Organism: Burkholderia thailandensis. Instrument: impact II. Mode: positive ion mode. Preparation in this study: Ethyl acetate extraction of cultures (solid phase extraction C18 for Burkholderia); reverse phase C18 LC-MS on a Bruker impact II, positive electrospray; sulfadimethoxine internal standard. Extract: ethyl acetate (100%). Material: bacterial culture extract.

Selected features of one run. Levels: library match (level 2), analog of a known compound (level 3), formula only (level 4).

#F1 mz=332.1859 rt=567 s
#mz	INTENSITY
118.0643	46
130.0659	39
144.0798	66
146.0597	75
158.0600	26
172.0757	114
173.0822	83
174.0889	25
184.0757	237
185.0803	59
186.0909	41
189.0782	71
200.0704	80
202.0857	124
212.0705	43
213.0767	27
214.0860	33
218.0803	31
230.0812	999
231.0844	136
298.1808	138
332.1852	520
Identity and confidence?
Composition C19H26NO4+; not identified further. Class: Quinolines and derivatives.
Peak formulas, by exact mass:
  118.0643 = C8H8N+
  144.0798 = C10H10N+
  146.0597 = C9H8NO+
  172.0757 = C11H10NO+
  184.0757 = C12H10NO+
  186.0909 = C12H12NO+
  200.0704 = C12H10NO2+
  202.0857 = C12H12NO2+
  230.0812 = C13H12NO3+
  332.1852 = C19H26NO4+ precursor

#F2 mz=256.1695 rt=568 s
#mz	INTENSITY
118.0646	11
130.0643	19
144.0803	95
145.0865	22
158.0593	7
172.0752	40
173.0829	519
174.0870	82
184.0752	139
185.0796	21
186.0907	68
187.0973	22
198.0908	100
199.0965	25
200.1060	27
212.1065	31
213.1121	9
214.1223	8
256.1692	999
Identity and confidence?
Composition C17H22NO+; not identified further. Class: Quinolines and derivatives.
Peak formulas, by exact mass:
  144.0803 = C10H10N+
  172.0752 = C11H10NO+
  173.0829 = C11H11NO+•
  184.0752 = C12H10NO+
  186.0907 = C12H12NO+
  198.0908 = C13H12NO+
  200.1060 = C13H14NO+
  212.1065 = C14H14NO+
  256.1692 = C17H22NO+ precursor

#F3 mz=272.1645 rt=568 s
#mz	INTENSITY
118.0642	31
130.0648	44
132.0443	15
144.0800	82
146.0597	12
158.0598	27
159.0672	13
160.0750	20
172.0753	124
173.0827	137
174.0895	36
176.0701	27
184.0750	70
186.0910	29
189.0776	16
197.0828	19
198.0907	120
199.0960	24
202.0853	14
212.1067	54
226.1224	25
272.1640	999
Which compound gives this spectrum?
[M+H]+ of HMHQ-N-oxide:db (C17H21NO2); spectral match. CCCCC=CCc1c(C)c(O)c2ccccc2[n+]1[O-].
Peak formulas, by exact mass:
  118.0642 = C8H8N+
  130.0648 = C9H8N+
  132.0443 = C8H6NO+
  144.0800 = C10H10N+
  146.0597 = C9H8NO+
  158.0598 = C10H8NO+
  160.0750 = C10H10NO+
  172.0753 = C11H10NO+
  173.0827 = C11H11NO+•
  176.0701 = C10H10NO2+ from *c1c(C)c(O)c2ccccc2[n+]1[O-]
  184.0750 = C12H10NO+
  186.0910 = C12H12NO+
  189.0776 = C11H11NO2+•
  197.0828 = C13H11NO+•
  198.0907 = C13H12NO+
  202.0853 = C12H12NO2+
  212.1067 = C14H14NO+
  226.1224 = C15H16NO+
  272.1640 = C17H22NO2+ precursor

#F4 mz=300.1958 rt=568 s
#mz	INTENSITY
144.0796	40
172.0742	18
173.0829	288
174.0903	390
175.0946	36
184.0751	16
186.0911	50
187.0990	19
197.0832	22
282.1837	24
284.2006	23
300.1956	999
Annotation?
Ion C19H26NO2+, likely [M+H]+ of C19H25NO2; structure open. Class: Quinolines and derivatives.
Candidates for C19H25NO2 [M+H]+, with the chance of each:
  CCCCCCC=CCc1c(C)c(O)c2ccccc2[n+]1[O-]: 0.15
  2-[(E)-1-hydroxynon-2-enyl]-3-methyl-1H-quinolin-4-one, CCCCCCC=CC(O)c1[nH]c2ccccc2c(=O)c1C: 0.06
  CCCCCCC1OC1Cc1[nH]c2ccccc2c(=O)c1C (in silico): 0.03
  CCCCCCCC(=O)Cc1[nH]c2ccccc2c(=O)c1C (in silico): 0.03
  other: 0.73
Peak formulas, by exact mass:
  144.0796 = C10H10N+
  172.0742 = C11H10NO+
  173.0829 = C11H11NO+•
  174.0903 = C11H12NO+
  186.0911 = C12H12NO+
  282.1837 = C19H24NO+
  300.1956 = C19H26NO2+ precursor

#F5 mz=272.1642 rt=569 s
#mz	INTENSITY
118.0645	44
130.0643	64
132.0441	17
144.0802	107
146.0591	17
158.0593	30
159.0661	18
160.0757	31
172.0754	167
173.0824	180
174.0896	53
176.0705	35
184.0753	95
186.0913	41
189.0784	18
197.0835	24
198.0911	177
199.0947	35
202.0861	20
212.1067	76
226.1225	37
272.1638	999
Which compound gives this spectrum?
Neutral formula C17H21NO2 ([M+H]+); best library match HMHQ-N-oxide:db, SMILES CCCCC=CCc1c(C)c(O)c2ccccc2[n+]1[O-]. A positional isomer or stereoisomer could give the same spectrum.
Peak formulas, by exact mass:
  118.0645 = C8H8N+
  130.0643 = C9H8N+
  132.0441 = C8H6NO+
  144.0802 = C10H10N+
  146.0591 = C9H8NO+
  158.0593 = C10H8NO+
  160.0757 = C10H10NO+
  172.0754 = C11H10NO+
  173.0824 = C11H11NO+•
  176.0705 = C10H10NO2+ from *c1c(C)c(O)c2ccccc2[n+]1[O-]
  184.0753 = C12H10NO+
  186.0913 = C12H12NO+
  197.0835 = C13H11NO+•
  198.0911 = C13H12NO+
  202.0861 = C12H12NO2+
  212.1067 = C14H14NO+
  226.1225 = C15H16NO+
  272.1638 = C17H22NO2+ precursor

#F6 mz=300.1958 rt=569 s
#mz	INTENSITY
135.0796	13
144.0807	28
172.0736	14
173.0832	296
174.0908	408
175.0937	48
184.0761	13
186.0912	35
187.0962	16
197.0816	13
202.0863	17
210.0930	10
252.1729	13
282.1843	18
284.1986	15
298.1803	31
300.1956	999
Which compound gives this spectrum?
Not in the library, but it fragments like HMHQ (CCCCCCCc1nc2ccccc2c(O)c1C) offset by +42.0106 = +C2H2O. 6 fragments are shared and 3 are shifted. That gives C19H25NO2 ([M+H]+). The link is tentative.
Peak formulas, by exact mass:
  144.0807 = C10H10N+
  173.0832 = C11H11NO+•
  174.0908 = C11H12NO+
  186.0912 = C12H12NO+
  202.0863 = C12H12NO2+
  300.1956 = C19H26NO2+ precursor

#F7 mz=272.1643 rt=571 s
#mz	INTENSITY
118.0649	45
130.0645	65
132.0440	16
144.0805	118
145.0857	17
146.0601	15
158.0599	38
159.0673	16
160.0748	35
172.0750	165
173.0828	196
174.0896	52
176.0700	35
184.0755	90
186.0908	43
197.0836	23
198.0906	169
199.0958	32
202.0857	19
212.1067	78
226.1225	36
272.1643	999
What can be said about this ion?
HMHQ-N-oxide:db, C17H21NO2, [M+H]+, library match (level 2). SMILES CCCCC=CCc1c(C)c(O)c2ccccc2[n+]1[O-].
Peak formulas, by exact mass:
  118.0649 = C8H8N+
  130.0645 = C9H8N+
  132.0440 = C8H6NO+
  144.0805 = C10H10N+
  146.0601 = C9H8NO+
  158.0599 = C10H8NO+
  160.0748 = C10H10NO+
  172.0750 = C11H10NO+
  173.0828 = C11H11NO+•
  176.0700 = C10H10NO2+ from *c1c(C)c(O)c2ccccc2[n+]1[O-]
  184.0755 = C12H10NO+
  186.0908 = C12H12NO+
  197.0836 = C13H11NO+•
  198.0906 = C13H12NO+
  202.0857 = C12H12NO2+
  212.1067 = C14H14NO+
  226.1225 = C15H16NO+
  272.1643 = C17H22NO2+ precursor

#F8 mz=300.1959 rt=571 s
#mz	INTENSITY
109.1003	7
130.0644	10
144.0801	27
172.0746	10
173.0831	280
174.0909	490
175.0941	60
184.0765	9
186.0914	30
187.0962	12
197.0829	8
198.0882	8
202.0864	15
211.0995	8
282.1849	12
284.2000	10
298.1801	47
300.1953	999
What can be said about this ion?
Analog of HMHQ (CCCCCCCc1nc2ccccc2c(O)c1C); mass difference +42.0106, +C2H2O. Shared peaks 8, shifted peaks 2. Ion C19H26NO2+, neutral C19H25NO2. Treat the relationship as a lead only.
Peak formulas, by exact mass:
  130.0644 = C9H8N+
  144.0801 = C10H10N+
  172.0746 = C11H10NO+
  173.0831 = C11H11NO+•
  174.0909 = C11H12NO+
  186.0914 = C12H12NO+
  202.0864 = C12H12NO2+
  300.1953 = C19H26NO2+ precursor

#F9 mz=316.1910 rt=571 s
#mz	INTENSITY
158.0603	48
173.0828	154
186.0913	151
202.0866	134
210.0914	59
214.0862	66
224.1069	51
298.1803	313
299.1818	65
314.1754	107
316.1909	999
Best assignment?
Ion C19H26NO3+, likely [M+H]+ of C19H25NO3; structure open. Class: Quinolines and derivatives.
Peak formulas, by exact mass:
  158.0603 = C10H8NO+
  173.0828 = C11H11NO+•
  186.0913 = C12H12NO+
  214.0862 = C13H12NO2+
  298.1803 = C19H24NO2+
  316.1909 = C19H26NO3+ precursor

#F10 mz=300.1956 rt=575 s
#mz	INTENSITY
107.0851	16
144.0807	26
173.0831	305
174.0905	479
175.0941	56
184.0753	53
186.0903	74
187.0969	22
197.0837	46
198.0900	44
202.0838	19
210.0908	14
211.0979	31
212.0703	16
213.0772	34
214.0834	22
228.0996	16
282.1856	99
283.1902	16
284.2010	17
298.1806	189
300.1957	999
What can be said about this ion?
Ion C19H26NO2+, likely [M+H]+ of C19H25NO2; structure open. Class: Quinolines and derivatives.
Candidates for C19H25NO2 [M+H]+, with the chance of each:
  CCCCCCC=CCc1c(C)c(O)c2ccccc2[n+]1[O-]: 0.15
  2-[(E)-1-hydroxynon-2-enyl]-3-methyl-1H-quinolin-4-one, CCCCCCC=CC(O)c1[nH]c2ccccc2c(=O)c1C: 0.06
  CCCCCCC1OC1Cc1[nH]c2ccccc2c(=O)c1C (in silico): 0.03
  CCCCCCCC(=O)Cc1[nH]c2ccccc2c(=O)c1C (in silico): 0.03
  other: 0.73
Peak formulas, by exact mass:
  144.0807 = C10H10N+
  173.0831 = C11H11NO+•
  174.0905 = C11H12NO+
  184.0753 = C12H10NO+
  186.0903 = C12H12NO+
  198.0900 = C13H12NO+
  300.1957 = C19H26NO2+ precursor

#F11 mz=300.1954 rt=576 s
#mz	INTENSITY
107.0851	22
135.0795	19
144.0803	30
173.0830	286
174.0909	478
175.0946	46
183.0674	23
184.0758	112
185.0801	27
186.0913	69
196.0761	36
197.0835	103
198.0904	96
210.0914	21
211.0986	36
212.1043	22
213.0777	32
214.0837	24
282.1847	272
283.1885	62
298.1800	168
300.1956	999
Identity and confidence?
Ion C19H26NO2+, likely [M+H]+ of C19H25NO2; structure open.
Candidates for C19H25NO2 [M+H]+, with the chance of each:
  CCCCCCC=CCc1c(C)c(O)c2ccccc2[n+]1[O-]: 0.15
  2-[(E)-1-hydroxynon-2-enyl]-3-methyl-1H-quinolin-4-one, CCCCCCC=CC(O)c1[nH]c2ccccc2c(=O)c1C: 0.06
  CCCCCCC1OC1Cc1[nH]c2ccccc2c(=O)c1C (in silico): 0.03
  CCCCCCCC(=O)Cc1[nH]c2ccccc2c(=O)c1C (in silico): 0.03
  other: 0.73
Peak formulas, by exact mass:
  107.0851 = C8H11+
  135.0795 = C9H11O+
  144.0803 = C10H10N+
  173.0830 = C11H11NO+•
  174.0909 = C11H12NO+
  184.0758 = C12H10NO+
  186.0913 = C12H12NO+
  197.0835 = C13H11NO+•
  198.0904 = C13H12NO+
  282.1847 = C19H24NO+
  300.1956 = C19H26NO2+ precursor

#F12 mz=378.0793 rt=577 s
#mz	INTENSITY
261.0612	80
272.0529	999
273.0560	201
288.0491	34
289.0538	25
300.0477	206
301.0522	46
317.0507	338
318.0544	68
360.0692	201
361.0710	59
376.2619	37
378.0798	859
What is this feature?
Formula C15H17NO9 ([M+Na]+), rings plus double bonds: 8. No structure assigned.
Peak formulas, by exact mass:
  272.0529 = C12H11NNaO5+
  300.0477 = C13H11NNaO6+
  360.0692 = C15H15NNaO8+
  378.0798 = C15H17NNaO9+ precursor

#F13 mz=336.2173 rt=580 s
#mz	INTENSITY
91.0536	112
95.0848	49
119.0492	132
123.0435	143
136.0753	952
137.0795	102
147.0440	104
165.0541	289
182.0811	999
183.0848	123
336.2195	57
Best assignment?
Neutral formula C19H29NO4 ([M+H]+); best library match C10:0 N-Acyl Tyrosine, SMILES CCCCCCCCCC(=O)NC(Cc1ccc(O)cc1)C(=O)O. Stereochemistry is not determined.
Peak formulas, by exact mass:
  91.0536 = C7H7+ benzyl/tropylium
  95.0848 = C7H11+
  119.0492 = C8H7O+
  123.0435 = C7H7O2+
  136.0753 = C8H10NO+ tyrosine immonium
  147.0440 = C9H7O2+
  165.0541 = C9H9O3+ from *C(Cc1ccc(O)cc1)C(=O)O
  182.0811 = C9H12NO3+ from *NC(Cc1ccc(O)cc1)C(=O)O
  336.2195 = C19H30NO4+ precursor

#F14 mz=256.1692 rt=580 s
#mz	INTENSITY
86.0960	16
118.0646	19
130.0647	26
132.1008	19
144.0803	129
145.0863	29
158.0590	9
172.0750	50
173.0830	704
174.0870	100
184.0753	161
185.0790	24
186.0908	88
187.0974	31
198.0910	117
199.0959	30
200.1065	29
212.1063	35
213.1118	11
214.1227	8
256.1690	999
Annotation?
Composition C17H22NO+; not identified further. Class: Quinolines and derivatives.
Peak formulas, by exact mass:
  144.0803 = C10H10N+
  172.0750 = C11H10NO+
  173.0830 = C11H11NO+•
  184.0753 = C12H10NO+
  186.0908 = C12H12NO+
  198.0910 = C13H12NO+
  200.1065 = C13H14NO+
  212.1063 = C14H14NO+
  256.1690 = C17H22NO+ precursor

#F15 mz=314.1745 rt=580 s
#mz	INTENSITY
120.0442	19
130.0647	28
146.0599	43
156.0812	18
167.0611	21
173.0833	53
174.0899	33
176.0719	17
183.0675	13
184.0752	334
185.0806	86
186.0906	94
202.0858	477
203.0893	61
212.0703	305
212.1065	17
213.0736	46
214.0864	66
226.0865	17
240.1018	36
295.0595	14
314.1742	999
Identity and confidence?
Precursor ion composition C19H24NO3+; no structure assigned.
Peak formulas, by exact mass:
  120.0442 = C7H6NO+
  130.0647 = C9H8N+
  146.0599 = C9H8NO+
  173.0833 = C11H11NO+•
  174.0899 = C11H12NO+
  184.0752 = C12H10NO+
  186.0906 = C12H12NO+
  202.0858 = C12H12NO2+
  212.0703 = C13H10NO2+
  214.0864 = C13H12NO2+
  240.1018 = C15H14NO2+
  314.1742 = C19H24NO3+ precursor

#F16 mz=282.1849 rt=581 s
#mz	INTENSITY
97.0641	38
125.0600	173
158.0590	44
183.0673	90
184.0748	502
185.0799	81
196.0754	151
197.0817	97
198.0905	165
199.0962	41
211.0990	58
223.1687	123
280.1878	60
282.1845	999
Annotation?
No confident match or formula.

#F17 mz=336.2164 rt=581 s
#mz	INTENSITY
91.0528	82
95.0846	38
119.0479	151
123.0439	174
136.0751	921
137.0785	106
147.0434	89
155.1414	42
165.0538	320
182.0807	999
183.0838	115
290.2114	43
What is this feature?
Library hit: C10:0 N-Acyl Tyrosine; C19H29NO4; [M+H]+; CCCCCCCCCC(=O)NC(Cc1ccc(O)cc1)C(=O)O. No standard was run, so an isomer is possible. Compound class: Organic acids and derivatives > Carboxylic acids and derivatives.
Peak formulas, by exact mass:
  95.0846 = C7H11+
  119.0479 = C8H7O+
  123.0439 = C7H7O2+
  136.0751 = C8H10NO+ tyrosine immonium
  147.0434 = C9H7O2+
  165.0538 = C9H9O3+ from *C(Cc1ccc(O)cc1)C(=O)O
  182.0807 = C9H12NO3+ from *NC(Cc1ccc(O)cc1)C(=O)O
  290.2114 = C18H28NO2+

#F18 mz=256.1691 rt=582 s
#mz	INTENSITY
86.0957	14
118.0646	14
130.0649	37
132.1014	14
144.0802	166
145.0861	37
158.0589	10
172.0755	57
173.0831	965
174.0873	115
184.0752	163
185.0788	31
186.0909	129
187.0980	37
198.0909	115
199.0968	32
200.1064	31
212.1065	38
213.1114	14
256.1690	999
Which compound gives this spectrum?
Composition C17H22NO+; not identified further. Class: Quinolines and derivatives.
Peak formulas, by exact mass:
  144.0802 = C10H10N+
  172.0755 = C11H10NO+
  173.0831 = C11H11NO+•
  184.0752 = C12H10NO+
  186.0909 = C12H12NO+
  198.0909 = C13H12NO+
  256.1690 = C17H22NO+ precursor

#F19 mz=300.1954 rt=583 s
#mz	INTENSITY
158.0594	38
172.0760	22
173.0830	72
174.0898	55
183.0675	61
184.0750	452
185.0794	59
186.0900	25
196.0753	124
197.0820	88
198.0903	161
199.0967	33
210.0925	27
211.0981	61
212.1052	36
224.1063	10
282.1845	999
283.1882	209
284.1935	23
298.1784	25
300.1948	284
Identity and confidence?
C19H26NO2+ fits the precursor and fragments; [M+H]+ of C19H25NO2. Structure not assigned.
Peak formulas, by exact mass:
  174.0898 = C11H12NO+
  184.0750 = C12H10NO+
  198.0903 = C13H12NO+
  282.1845 = C19H24NO+
  300.1948 = C19H26NO2+ precursor

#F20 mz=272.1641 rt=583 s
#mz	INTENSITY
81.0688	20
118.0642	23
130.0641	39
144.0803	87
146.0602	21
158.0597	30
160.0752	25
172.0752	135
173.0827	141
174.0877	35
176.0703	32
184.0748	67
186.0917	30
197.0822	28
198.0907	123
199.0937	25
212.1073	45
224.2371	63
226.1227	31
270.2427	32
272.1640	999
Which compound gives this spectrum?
[M+H]+, C17H21NO2, CCCCC=CCc1c(C)c(O)c2ccccc2[n+]1[O-], HMHQ-N-oxide:db [level 2] Isomers are not excluded.
Peak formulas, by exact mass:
  81.0688 = C6H9+
  118.0642 = C8H8N+
  130.0641 = C9H8N+
  144.0803 = C10H10N+
  146.0602 = C9H8NO+
  158.0597 = C10H8NO+
  160.0752 = C10H10NO+
  172.0752 = C11H10NO+
  173.0827 = C11H11NO+•
  176.0703 = C10H10NO2+ from *c1c(C)c(O)c2ccccc2[n+]1[O-]
  184.0748 = C12H10NO+
  186.0917 = C12H12NO+
  197.0822 = C13H11NO+•
  198.0907 = C13H12NO+
  226.1227 = C15H16NO+
  272.1640 = C17H22NO2+ precursor

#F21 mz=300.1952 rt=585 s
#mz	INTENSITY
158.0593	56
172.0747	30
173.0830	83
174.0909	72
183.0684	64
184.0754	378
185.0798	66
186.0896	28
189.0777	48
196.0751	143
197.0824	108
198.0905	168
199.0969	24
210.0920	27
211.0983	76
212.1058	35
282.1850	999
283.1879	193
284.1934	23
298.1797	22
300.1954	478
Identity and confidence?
Ion C19H26NO2+; neutral C19H25NO2, RDBE 8; structure open.
Peak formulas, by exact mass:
  158.0593 = C10H8NO+
  174.0909 = C11H12NO+
  184.0754 = C12H10NO+
  197.0824 = C13H11NO+•
  198.0905 = C13H12NO+
  282.1850 = C19H24NO+
  300.1954 = C19H26NO2+ precursor

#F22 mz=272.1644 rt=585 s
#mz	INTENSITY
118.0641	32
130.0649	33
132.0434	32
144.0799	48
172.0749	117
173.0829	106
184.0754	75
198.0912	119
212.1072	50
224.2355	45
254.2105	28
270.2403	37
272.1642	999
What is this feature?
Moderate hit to HMHQ-N-oxide:db, CCCCC=CCc1c(C)c(O)c2ccccc2[n+]1[O-]; C17H21NO2 as [M+H]+. The formula is firmer than the structure.
Peak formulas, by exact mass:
  118.0641 = C8H8N+
  130.0649 = C9H8N+
  132.0434 = C8H6NO+
  144.0799 = C10H10N+
  172.0749 = C11H10NO+
  173.0829 = C11H11NO+•
  184.0754 = C12H10NO+
  198.0912 = C13H12NO+
  212.1072 = C14H14NO+
  272.1642 = C17H22NO2+ precursor

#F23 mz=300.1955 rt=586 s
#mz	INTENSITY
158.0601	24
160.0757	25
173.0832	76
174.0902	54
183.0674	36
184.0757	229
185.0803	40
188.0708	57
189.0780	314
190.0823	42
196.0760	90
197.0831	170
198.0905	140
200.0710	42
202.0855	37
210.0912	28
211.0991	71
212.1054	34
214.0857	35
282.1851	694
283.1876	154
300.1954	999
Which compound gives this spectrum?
Formula C19H25NO2 ([M+H]+), rings plus double bonds: 8. No structure assigned.
Peak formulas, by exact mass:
  173.0832 = C11H11NO+•
  174.0902 = C11H12NO+
  184.0757 = C12H10NO+
  188.0708 = C11H10NO2+
  189.0780 = C11H11NO2+•
  197.0831 = C13H11NO+•
  198.0905 = C13H12NO+
  202.0855 = C12H12NO2+
  211.0991 = C14H13NO+•
  214.0857 = C13H12NO2+
  282.1851 = C19H24NO+
  300.1954 = C19H26NO2+ precursor

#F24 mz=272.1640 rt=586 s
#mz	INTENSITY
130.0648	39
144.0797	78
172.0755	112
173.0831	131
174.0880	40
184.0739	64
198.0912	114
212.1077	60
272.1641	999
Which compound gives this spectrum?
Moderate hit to HMHQ-N-oxide:db, CCCCC=CCc1c(C)c(O)c2ccccc2[n+]1[O-]; C17H21NO2 as [M+H]+. The formula is firmer than the structure.
Peak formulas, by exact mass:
  130.0648 = C9H8N+
  144.0797 = C10H10N+
  172.0755 = C11H10NO+
  173.0831 = C11H11NO+•
  198.0912 = C13H12NO+
  272.1641 = C17H22NO2+ precursor

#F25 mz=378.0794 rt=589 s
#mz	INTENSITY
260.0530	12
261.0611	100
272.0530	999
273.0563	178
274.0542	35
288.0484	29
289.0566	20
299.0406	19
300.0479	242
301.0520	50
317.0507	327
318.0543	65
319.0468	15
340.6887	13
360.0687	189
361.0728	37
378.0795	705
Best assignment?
Best formula C15H17NO9 as [M+Na]+; not identified further.
Peak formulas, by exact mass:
  272.0530 = C12H11NNaO5+
  300.0479 = C13H11NNaO6+
  360.0687 = C15H15NNaO8+
  378.0795 = C15H17NNaO9+ precursor
